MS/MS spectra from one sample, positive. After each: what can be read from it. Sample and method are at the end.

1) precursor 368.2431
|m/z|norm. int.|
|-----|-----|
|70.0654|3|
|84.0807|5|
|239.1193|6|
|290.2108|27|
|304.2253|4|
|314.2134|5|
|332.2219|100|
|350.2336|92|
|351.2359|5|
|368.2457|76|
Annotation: Assigned ions: 350.2336 C20H32NO4+, 332.2219 C20H30NO3+, 290.2108 C18H28NO2+, 84.0807 C5H10N+. Likely formula C20H33NO5 ([M+H]+, ion C20H34NO5+). (p = 0.90). tR 187 s.
Candidates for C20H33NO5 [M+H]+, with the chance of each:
- CC1C(O)C=CC2CC(C(O)CCCCCCC(O)CC(=O)O)C=CN21 (in silico), p=0.12
- something else, p=0.88

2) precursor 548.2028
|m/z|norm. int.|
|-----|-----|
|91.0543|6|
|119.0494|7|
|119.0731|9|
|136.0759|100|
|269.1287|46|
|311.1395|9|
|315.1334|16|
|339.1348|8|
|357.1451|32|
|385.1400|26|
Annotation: Assigned ions: 269.1287 C16H17N2O2+, 136.0759 C8H10NO+. Likely formula C29H29N3O8 ([M+H]+, ion C29H30N3O8+). Class: Carboxylic acids and derivatives. (p = 0.96). tR 192 s.
Candidates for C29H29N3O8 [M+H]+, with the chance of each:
- CC(=O)NC1Cc2ccc(cc2)Oc2cc(ccc2O)CC(C(=O)O)N=C(O)C(Cc2ccc(O)cc2)N=C1O, p=0.18
- CC(=O)NC1Cc2cccc(c2)Oc2cc(ccc2O)CC(C(=O)O)NC(=O)C(Cc2ccc(O)cc2)NC1=O, p=0.15
- something else, p=0.67

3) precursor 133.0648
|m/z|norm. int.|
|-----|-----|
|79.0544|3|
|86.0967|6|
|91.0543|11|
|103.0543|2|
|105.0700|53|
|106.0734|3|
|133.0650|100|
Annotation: Fragment formulas: 105.0700 C8H9+, 91.0543 C7H7+. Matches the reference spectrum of cinnamaldehyde. Formula C9H8O, ion [M+H]+, structure O=CC=Cc1ccccc1. tR 196 s.

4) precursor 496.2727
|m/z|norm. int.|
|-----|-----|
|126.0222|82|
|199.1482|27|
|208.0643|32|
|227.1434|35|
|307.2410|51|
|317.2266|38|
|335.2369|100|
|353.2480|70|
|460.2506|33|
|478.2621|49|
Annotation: Peaks explained: 478.2621 C26H40NO5S+, 353.2480 C24H33O2+, 335.2369 C24H31O+, 317.2266 C24H29+, 307.2410 C23H31+, 126.0222 C2H8NO3S+. The ion is C26H42NO6S+. (p = 1.00). tR 201 s.

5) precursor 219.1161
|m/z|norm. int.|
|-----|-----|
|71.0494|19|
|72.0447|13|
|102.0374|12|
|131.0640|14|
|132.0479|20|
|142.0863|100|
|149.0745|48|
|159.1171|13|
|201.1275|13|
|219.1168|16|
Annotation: Likely formula C9H18N2O2S ([M+H]+, ion C9H19N2O2S+). Class: Carboxylic acids and derivatives. (p = 0.94). tR 204 s.
Candidates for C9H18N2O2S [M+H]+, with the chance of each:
- CC(C)C(=O)NCCC(=O)NCCS (in silico), p=0.16
- N-[3-oxo-3-(2-sulfanylethylamino)propyl]butanamide, CCCC(=O)NCCC(=O)NCCS, p=0.08
- something else, p=0.76

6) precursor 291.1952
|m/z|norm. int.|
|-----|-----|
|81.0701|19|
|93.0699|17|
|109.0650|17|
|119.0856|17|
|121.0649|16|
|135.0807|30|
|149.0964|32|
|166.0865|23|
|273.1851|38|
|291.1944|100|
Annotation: Fragment formulas: 273.1851 C18H25O2+, 149.0964 C10H13O+. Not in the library, but it fragments like FA 18:4;O offset by -2.0157 = -H2. Formula C18H26O3, [M+H]+. Treat the relationship as a lead only. tR 208 s.

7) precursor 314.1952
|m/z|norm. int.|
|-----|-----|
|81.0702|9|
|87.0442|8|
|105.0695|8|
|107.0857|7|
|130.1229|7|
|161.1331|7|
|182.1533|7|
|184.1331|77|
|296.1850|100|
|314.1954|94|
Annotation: Peaks explained: 296.1850 C16H26NO4+, 184.1331 C10H18NO2+, 105.0695 C8H9+, 81.0702 C6H9+. C16H28NO5+ fits the precursor and fragments; [M+H]+ of C16H27NO5. Structure not assigned. tR 211 s.

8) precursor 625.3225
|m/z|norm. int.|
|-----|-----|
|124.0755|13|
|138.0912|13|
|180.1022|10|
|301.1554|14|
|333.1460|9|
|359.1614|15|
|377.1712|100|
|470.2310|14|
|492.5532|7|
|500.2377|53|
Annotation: Fragments: 500.2377 C26H34N3O7+, 377.1712 C19H25N2O6+, 359.1614 C19H23N2O5+. Likely formula C33H44N4O8 ([M+H]+, ion C33H45N4O8+). Class: Tetrapyrroles and derivatives. (p = 0.96). tR 220 s.

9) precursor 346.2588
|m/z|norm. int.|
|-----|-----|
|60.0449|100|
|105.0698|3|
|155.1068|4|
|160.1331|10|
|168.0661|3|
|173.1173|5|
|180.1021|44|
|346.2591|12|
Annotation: Assigned ions: 180.1021 C10H14NO2+, 60.0449 C2H6NO+. The ion is best explained as C18H36NO5+. tR 228 s.

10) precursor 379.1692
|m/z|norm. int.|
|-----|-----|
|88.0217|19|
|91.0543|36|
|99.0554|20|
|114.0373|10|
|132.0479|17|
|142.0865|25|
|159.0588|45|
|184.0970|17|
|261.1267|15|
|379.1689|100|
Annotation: The ion is C19H27N2O4S+. (p = 0.91). tR 231 s.
Candidates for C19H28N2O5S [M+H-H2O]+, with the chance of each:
- CC(C)(CO)C(O)C(=O)NCCC(=O)NCCSC(=O)Cc1ccccc1 (in silico), p=0.13
- something else, p=0.87

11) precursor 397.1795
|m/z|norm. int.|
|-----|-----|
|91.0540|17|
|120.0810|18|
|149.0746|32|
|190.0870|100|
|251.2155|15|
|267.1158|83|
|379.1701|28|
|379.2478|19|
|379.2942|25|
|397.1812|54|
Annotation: Peaks explained: 267.1158 C13H19N2O2S+, 190.0870 C11H12NO2+, 149.0746 C5H13N2OS+. Likely formula C19H28N2O5S ([M+H]+, ion C19H29N2O5S+). (p = 0.93). tR 232 s.
Candidates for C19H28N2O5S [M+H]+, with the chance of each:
- CC(C)(CO)C(O)C(=O)NCCC(=O)NCCSC(=O)Cc1ccccc1 (in silico), p=0.22
- something else, p=0.78

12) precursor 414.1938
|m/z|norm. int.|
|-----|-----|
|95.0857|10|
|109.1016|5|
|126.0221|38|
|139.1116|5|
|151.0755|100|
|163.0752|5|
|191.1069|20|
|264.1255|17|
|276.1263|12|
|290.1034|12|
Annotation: Likely formula C20H31NO6S ([M+H]+, ion C20H32NO6S+). Class: Benzopyrans. (p = 0.96). tR 236 s.
Candidates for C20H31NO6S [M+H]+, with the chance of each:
- Cc1c(O)cc2c(c1C)OC(C)(CCCC(C)C(=O)NCCS(=O)(=O)O)CC2 (in silico), p=0.21
- something else, p=0.79

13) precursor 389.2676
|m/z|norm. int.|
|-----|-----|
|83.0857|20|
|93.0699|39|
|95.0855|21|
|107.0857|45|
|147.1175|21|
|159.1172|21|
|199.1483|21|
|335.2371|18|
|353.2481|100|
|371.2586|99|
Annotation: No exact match. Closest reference: cholic acid, CC(CCC(=O)O)C1CCC2C3C(O)CC4CC(O)CCC4(C)C3CC(O)C12C ([M+H-H2O]+ 391.2843), shifted by -2.0157 (-H2). That gives C24H37O4+. The formula is firmer than the structure. tR 253 s.

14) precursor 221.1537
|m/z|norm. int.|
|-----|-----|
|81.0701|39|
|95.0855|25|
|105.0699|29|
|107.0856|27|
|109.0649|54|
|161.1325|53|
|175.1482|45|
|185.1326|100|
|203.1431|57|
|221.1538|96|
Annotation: Assigned ions: 203.1431 C14H19O+, 185.1326 C14H17+. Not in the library, but it fragments like Valerenic acid (CC(=CC1CCC(C)C2CCC(C)=C12)C(=O)O) offset by -14.0157 = -CH2. That gives C14H20O2 ([M+H]+). Suggests one CH2 fewer (demethylated form or lower homolog). The formula is firmer than the structure. tR 253 s.

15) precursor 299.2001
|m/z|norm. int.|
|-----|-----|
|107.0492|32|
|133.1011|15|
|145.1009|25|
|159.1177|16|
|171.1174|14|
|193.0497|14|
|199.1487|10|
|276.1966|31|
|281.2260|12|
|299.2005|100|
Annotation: Assigned ions: 159.1177 C12H15+, 145.1009 C11H13+, 133.1011 C10H13+, 107.0492 C7H7O+. The ion is C20H27O2+. (p = 0.93). tR 264 s.

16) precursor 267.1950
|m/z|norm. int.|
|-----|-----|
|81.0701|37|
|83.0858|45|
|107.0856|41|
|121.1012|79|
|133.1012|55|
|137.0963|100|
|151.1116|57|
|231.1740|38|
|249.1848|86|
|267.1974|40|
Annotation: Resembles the [M+H-2H2O]+ spectrum of FA 18:2;O3 (m/z 293.2111); the precursor differs by -C2H2. That gives C16H27O3+. The link is tentative. tR 267 s.

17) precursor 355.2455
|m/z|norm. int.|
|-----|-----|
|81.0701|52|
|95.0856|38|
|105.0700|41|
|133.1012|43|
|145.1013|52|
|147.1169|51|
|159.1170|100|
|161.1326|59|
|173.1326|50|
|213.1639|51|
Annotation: Level 4: C18H36O5 | [M+Na]+. tR 268 s.

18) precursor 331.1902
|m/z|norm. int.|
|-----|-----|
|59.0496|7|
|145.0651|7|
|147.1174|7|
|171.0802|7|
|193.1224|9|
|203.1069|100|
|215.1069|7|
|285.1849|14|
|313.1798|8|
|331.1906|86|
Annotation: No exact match. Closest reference: 1,4a-dimethyl-9-oxo-7-propan-2-yl-3,4,10,10a-tetrahydro-2H-phenanthrene-1-carboxylic acid, CC(C)c1ccc2c(c1)C(=O)CC1C(C)(C(=O)O)CCCC21C ([M+H]+ 315.1955), shifted by +15.9949 (+O). So [M+H]+ of C20H26O4. Probably an extra oxygen (hydroxylated or oxidized form); the site is not known. The link is tentative. tR 277 s.

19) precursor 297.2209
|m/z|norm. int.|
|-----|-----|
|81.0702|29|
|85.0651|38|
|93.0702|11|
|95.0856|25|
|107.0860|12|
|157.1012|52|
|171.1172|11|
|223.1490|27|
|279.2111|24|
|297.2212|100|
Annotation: The ion is C21H29O+. Class: Steroids and steroid derivatives. (p = 0.99). tR 284 s.

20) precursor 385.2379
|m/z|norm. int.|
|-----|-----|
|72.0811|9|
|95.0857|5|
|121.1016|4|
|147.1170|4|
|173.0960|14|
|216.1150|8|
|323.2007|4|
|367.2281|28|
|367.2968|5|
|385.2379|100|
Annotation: The ion is C24H33O4+. Class: Steroids and steroid derivatives. (p = 0.99). tR 291 s.

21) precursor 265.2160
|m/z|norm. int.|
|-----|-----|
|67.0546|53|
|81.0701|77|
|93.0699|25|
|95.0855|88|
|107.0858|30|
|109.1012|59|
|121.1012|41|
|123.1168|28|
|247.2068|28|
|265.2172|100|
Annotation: Fragment formulas: 95.0855 C7H11+, 81.0701 C6H9+. The ion is C17H29O2+. (p = 1.00). tR 297 s.

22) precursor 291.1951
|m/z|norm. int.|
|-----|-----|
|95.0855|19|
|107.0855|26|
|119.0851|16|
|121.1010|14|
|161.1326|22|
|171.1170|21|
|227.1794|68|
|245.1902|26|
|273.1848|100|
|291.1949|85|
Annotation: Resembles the [M+H]+ spectrum of 5-[(8aS)-2,5,5,8a-tetramethyl-3-oxo-4a,6,7,8-tetrahydro-4H-naphthalen-1-yl]-3-methylpentanoic acid (CC1=C(CCC(C)CC(=O)O)C2(C)CCCC(C)(C)C2CC1=O, m/z 321.2424); the precursor differs by -C2H6. Formula C18H26O3, [M+H]+. The scaffold is a hypothesis. tR 301 s.

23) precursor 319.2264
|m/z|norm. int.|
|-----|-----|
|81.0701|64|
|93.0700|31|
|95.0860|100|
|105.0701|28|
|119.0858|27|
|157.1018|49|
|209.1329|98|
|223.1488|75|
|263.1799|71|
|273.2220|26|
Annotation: The ion is C20H31O3+. (p = 1.00). tR 306 s.

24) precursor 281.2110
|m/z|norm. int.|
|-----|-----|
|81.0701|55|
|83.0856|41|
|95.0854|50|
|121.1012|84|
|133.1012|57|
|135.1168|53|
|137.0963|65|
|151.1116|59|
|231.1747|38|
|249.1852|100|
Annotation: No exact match. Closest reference: FA 18:3;O ([M+H]+ 295.2268), shifted by -14.0157 (-CH2). Likely C17H28O3, observed as [M+H]+. Treat the relationship as a lead only. tR 312 s.

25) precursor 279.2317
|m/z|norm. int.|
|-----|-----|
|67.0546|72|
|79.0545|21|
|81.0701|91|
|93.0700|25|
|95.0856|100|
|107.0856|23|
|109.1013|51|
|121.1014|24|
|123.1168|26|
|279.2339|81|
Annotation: Main product ions: 95.0856 C7H11+, 81.0701 C6H9+, 67.0546 C5H7+. FA 18:2;O, C18H32O3, [M+H-H2O]+ (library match). tR 313 s.

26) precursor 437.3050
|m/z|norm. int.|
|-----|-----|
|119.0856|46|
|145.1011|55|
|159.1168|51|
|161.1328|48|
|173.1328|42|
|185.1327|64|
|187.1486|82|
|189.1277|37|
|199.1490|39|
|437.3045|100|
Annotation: Fragment formulas: 187.1486 C14H19+, 185.1327 C14H17+, 145.1011 C11H13+. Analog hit: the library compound | C=C(C)C1CCC2(C(=O)O)CCC3(C)C(CCC4C5(C)CCC(=O)C(C)(C)C5C(O)CC43C)C12 | [M+H-H2O]+ | delta -16.0313 | -CH4. Ion formula C29H41O3+. The link is tentative. tR 314 s.

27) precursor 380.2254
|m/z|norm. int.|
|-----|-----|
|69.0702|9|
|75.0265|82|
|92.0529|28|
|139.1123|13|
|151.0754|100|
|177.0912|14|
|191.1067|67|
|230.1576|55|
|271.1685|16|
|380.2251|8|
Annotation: Likely formula C21H33NO3S ([M+H]+, ion C21H34NO3S+). Class: Benzopyrans. (p = 0.99). tR 323 s.
Candidates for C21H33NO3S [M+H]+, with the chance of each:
- CSCCNC(=O)C(C)CCCC1(C)CCc2cc(O)c(C)c(C)c2O1 (in silico), p=0.21
- something else, p=0.79

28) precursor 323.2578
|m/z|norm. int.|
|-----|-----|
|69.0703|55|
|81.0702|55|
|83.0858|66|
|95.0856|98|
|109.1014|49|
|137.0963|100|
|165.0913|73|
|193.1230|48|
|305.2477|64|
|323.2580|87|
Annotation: Level 3: related to FA 20:3, with +O (+15.9949 Da). Likely C20H34O3, observed as [M+H]+. Most simply an extra oxygen (hydroxylated or oxidized form), position undetermined. The scaffold is a hypothesis. tR 328 s.

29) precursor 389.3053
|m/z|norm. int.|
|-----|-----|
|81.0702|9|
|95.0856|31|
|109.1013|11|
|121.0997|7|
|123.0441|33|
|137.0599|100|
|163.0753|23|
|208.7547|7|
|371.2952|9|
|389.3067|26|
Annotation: The ion is C25H41O3+. (p = 0.99). tR 353 s.

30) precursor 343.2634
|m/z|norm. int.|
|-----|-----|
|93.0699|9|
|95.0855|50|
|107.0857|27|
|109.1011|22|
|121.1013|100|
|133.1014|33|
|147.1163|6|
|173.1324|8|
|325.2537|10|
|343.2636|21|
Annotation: Main product ions: 121.1013 C9H13+, 95.0855 C7H11+. Ion formula probably C23H35O2+. (p = 0.69). tR 378 s.

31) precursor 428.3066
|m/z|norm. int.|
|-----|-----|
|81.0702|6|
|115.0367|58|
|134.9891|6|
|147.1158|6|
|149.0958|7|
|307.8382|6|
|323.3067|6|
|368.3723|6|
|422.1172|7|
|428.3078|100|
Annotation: No confident match or formula. tR 379 s.

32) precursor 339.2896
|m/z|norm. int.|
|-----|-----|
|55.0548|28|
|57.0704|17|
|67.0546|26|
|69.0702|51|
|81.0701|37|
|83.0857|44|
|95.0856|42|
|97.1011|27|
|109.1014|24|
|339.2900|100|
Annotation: Fragments: 97.1011 C7H13+, 95.0856 C7H11+, 83.0857 C6H11+, 81.0701 C6H9+, 69.0702 C5H9+, 55.0548 C4H7+. The ion is C21H39O3+. Class: Glycerolipids. (p = 1.00). tR 393 s.

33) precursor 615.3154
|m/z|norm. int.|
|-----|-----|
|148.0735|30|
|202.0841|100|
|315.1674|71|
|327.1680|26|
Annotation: Fragments: 202.0841 C10H13NNaO2+, 148.0735 C7H11NNaO+. Likely formula C33H44N4O6 ([M+Na]+, ion C33H44N4NaO6+). (p = 0.96). tR 398 s.
Candidates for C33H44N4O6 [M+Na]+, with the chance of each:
- C=CC1=C(C)C(Cc2[nH]c(CC3=C(CCC(=O)O)C(C)C(=CC4NC(=O)C(C)C4CC)N3)c(CCC(=O)O)c2C)NC1=O, p=0.14
- something else, p=0.86

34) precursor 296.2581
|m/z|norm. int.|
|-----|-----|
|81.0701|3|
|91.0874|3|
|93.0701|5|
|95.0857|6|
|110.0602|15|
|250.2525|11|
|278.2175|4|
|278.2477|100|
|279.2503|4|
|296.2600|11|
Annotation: Peaks explained: 278.2477 C18H32NO+, 250.2525 C17H32N+, 110.0602 C6H8NO+, 95.0857 C7H11+, 93.0701 C7H9+. The ion is C18H34NO2+. (p = 0.99). tR 402 s.

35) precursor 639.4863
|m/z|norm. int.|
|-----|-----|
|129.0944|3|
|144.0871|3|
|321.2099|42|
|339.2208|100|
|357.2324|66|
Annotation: No confident match or formula. tR 419 s.

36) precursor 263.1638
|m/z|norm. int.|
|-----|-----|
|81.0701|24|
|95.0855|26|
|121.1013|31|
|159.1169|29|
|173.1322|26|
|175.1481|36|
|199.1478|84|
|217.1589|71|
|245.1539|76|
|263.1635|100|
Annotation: The ion is C16H23O3+. (p = 1.00). tR 422 s.

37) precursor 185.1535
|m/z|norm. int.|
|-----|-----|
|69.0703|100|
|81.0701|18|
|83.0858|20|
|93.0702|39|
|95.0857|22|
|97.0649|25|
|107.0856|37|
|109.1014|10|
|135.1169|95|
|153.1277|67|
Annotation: The ion is C11H21O2+. (p = 1.00). tR 478 s.

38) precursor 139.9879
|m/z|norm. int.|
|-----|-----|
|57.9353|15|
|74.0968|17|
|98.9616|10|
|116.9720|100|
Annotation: No confident match or formula. tR 481 s.

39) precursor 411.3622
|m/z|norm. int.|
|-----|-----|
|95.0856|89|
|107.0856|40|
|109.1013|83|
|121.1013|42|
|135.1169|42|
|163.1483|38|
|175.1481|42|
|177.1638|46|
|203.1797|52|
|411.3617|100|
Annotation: Peaks explained: 203.1797 C15H23+, 109.1013 C8H13+, 95.0856 C7H11+. Level 3: related to the [M+H-H2O]+ ion of Beta-Boswellic acid, CC1CCC2(C)CCC3(C)C(=CCC4C5(C)CCC(O)C(C)(C(=O)O)C5CCC43C)C2C1C, with -CO (-27.9949 Da). Ion formula C29H47O+. The scaffold is a hypothesis. tR 488 s.

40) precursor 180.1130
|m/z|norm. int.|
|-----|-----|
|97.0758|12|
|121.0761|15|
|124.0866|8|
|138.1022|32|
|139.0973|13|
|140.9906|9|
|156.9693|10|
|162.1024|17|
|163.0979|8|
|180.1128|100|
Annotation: The ion is C9H14N3O+. (p = 0.99). tR 707 s.

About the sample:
Organism: Mus musculus
MS platform: Q Exactive
Preparation in this study: Fecal pellets extracted in 50% methanol with bead homogenization, dried and resuspended in 50% methanol with sulfadimethoxine. Injected 5 uL on a C18 Kinetex column, water/acetonitrile with formic acid, Q Exactive positive mode DDA.
Sample: latitude and longitude as deposited: 40.10 N, 107.25 W; treatment: vehicle (borate-buffered saline); setting: chronic disruption of rhythms; strain: C57BL/6N; method: C18 reverse phase, positive mode, Q Exactive; social defeat: SHC; time: day 62; material: feces
Title: ONR Primary - Stool
MassIVE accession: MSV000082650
